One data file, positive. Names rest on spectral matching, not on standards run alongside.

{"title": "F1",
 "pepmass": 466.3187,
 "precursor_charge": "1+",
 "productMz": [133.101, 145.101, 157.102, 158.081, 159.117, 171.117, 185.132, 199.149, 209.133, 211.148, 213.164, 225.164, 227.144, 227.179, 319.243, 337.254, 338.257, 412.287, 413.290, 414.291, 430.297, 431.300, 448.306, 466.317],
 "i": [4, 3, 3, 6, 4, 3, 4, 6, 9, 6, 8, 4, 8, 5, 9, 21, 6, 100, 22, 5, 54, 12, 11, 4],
 "label": ["", "", "C12H13+", "C7H12NO3+ (*C(C)CCC(O)=NCC(=O)O)", "C12H15+", "C13H15+", "C14H17+", "C15H19+", "C16H17+", "C16H19+", "C16H21+", "C17H21+", "C16H19O+", "C17H23+", "C24H31+", "C24H33O+", "", "C26H38NO3+ loss of 3 H2O", "", "", "C26H40NO4+ loss of 2 H2O", "", "C26H42NO5+ loss of H2O", "precursor"]}
Result: Putatively glycocholic acid (C26H43NO6, [M+H]+): CC(CCC(O)=NCC(=O)O)C1CCC2C3C(O)CC4CC(O)CCC4(C)C3CC(O)C12C. tR 3.0 min.

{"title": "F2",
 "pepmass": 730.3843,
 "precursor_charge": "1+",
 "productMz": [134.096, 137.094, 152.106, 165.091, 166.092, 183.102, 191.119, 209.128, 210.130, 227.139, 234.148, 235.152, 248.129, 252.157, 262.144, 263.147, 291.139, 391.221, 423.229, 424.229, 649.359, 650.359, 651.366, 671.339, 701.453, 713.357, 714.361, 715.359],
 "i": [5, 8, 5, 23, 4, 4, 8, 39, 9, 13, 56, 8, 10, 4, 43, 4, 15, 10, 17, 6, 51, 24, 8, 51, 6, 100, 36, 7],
 "label": ["C9H12N+", "", "C9H14NO+", "C10H13O2+", "", "C10H15O3+", "C11H15N2O+", "C11H17N2O2+", "", "C11H19N2O3+", "C14H20NO2+", "", "C14H18NO3+", "", "C15H20NO3+", "", "", "", "", "", "", "", "", "C36H51N2O8S+ loss of CH5N3", "", "C37H53N4O8S+ loss of NH3", "", ""]}
Result: Likely formula C37H52N4O8S ([M+NH4]+, ion C37H56N5O8S+). tR 3.3 min.

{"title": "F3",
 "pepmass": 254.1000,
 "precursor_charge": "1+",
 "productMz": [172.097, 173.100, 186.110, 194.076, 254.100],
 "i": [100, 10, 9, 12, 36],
 "label": ["C8H14NO3+ loss of C2H3NaO2", "", "", "", "precursor"]}
Result: Likely formula C10H17NO5 ([M+Na]+, ion C10H17NNaO5+). tR 11.5 min.
Chance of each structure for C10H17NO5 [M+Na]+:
  2-[acetyl(2-acetyloxyethyl)amino]ethyl acetate, CC(=O)OCCN(CCOC(C)=O)C(C)=O (0.42)
  (2-acetamido-3-acetyloxybutyl) acetate, CC(=O)NC(COC(C)=O)C(C)OC(C)=O (0.04)
  CC(=O)OCC(COC(C)=O)N(C)C(C)=O (in silico) (0.03)
  not listed (0.51)

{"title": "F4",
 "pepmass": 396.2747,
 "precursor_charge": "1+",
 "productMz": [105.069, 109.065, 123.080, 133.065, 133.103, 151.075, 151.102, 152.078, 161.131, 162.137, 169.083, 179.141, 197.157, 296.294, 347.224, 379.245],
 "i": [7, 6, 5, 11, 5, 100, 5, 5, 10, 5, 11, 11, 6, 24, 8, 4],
 "label": ["C8H9+", "C7H9O+", "C8H11O+", "C9H9O+", "", "C9H11O2+", "", "", "", "", "", "", "", "C19H38NO+ loss of C3O4", "C21H31O4+ loss of CH7NO", "C22H35O5+ loss of NH3"]}
Result: The ion is C22H38NO5+. tR 4.9 min.

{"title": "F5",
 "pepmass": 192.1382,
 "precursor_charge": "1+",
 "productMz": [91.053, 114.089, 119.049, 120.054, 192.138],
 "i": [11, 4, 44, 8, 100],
 "label": ["", "", "C8H7O+ loss of C4H11N", "", "precursor"]}
Result: The ion is C12H18NO+. tR 3.2 min.

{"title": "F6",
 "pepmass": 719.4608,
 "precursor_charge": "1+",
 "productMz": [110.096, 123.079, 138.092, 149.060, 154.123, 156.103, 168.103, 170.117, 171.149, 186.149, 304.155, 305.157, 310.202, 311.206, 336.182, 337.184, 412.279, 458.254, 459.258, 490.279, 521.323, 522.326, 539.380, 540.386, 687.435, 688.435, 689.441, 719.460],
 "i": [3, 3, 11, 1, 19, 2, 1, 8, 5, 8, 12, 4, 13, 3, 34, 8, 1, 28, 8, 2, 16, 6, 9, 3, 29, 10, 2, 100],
 "label": ["C7H12N+", "C8H11O+", "C8H12NO+", "C9H9O2+", "C9H16NO+", "", "", "C9H16NO2+", "C9H19N2O+", "C10H20NO2+", "C17H22NO4+", "", "C17H28NO4+", "", "C18H26NO5+", "", "C21H38N3O5+", "C26H36NO6+", "", "C27H40NO7+", "C28H45N2O7+", "", "", "", "C37H59N4O8+ loss of CH4O", "", "", "precursor"]}
Result: Likely formula C38H62N4O9 ([M+H]+, ion C38H63N4O9+). Likely class: Peptidomimetics. tR 3.0 min.

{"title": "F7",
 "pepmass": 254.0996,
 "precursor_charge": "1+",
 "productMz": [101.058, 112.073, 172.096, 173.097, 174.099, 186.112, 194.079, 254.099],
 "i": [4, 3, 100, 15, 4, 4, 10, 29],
 "label": ["", "", "C8H14NO3+ loss of C2H3NaO2", "", "", "", "C8H13NNaO3+ loss of C2H4O2", "precursor"]}
Result: Likely formula C10H17NO5 ([M+Na]+, ion C10H17NNaO5+). tR 11.6 min.
Chance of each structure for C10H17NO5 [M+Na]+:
  2-[acetyl(2-acetyloxyethyl)amino]ethyl acetate, CC(=O)OCCN(CCOC(C)=O)C(C)=O (0.42)
  (2-acetamido-3-acetyloxybutyl) acetate, CC(=O)NC(COC(C)=O)C(C)OC(C)=O (0.04)
  CC(=O)OCC(COC(C)=O)N(C)C(C)=O (in silico) (0.03)
  not listed (0.51)

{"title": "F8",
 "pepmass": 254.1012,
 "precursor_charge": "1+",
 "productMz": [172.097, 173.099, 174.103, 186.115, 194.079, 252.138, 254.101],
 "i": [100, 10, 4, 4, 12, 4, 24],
 "label": ["C8H14NO3+ loss of C2H3NaO2", "", "", "", "C8H13NNaO3+ loss of C2H4O2", "", "precursor"]}
Result: Likely formula C10H17NO5 ([M+Na]+, ion C10H17NNaO5+). Likely class: Carboxylic acids and derivatives. tR 11.0 min.
Chance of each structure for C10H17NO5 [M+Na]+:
  2-[acetyl(2-acetyloxyethyl)amino]ethyl acetate, CC(=O)OCCN(CCOC(C)=O)C(C)=O (0.42)
  (2-acetamido-3-acetyloxybutyl) acetate, CC(=O)NC(COC(C)=O)C(C)OC(C)=O (0.04)
  CC(=O)OCC(COC(C)=O)N(C)C(C)=O (in silico) (0.03)
  not listed (0.51)

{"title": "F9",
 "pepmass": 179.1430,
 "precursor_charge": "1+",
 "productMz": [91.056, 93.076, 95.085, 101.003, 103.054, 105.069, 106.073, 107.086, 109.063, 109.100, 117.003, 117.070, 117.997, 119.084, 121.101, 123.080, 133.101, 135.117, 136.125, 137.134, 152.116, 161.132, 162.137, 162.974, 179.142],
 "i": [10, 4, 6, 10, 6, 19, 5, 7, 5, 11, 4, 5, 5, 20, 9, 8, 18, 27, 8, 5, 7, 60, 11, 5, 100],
 "label": ["", "", "C7H11+ loss of C5H8O", "", "", "C8H9+ loss of C4H10O", "", "C8H11+ loss of C4H8O", "", "C8H13+ loss of C4H6O", "", "C9H9+ loss of C3H10O", "", "", "C9H13+ loss of C3H6O", "C8H11O+ loss of C4H8", "C10H13+ loss of C2H6O", "C10H15+ loss of C2H4O", "", "", "", "C12H17+ loss of H2O", "", "", "precursor"]}
Result: The ion is C12H19O+. tR 3.9 min.

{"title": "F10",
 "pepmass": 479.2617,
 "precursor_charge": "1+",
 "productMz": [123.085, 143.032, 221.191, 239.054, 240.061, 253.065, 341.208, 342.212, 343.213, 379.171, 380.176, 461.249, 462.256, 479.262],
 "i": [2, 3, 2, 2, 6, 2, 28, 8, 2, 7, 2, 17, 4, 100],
 "label": ["", "C4H8NaO4+", "C15H25O+", "", "", "", "C20H30NaO3+", "", "", "C18H28NaO7+", "", "C24H38NaO7+ loss of H2O", "C24H39NaO7+•", "precursor"]}
Result: Likely formula C24H40O8 ([M+Na]+, ion C24H40NaO8+). tR 6.6 min.

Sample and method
Sample origin: Cyanobacteria
Mass spectrometer: maXis
Study: Cyanobacteria Plate 32 33 34
MassIVE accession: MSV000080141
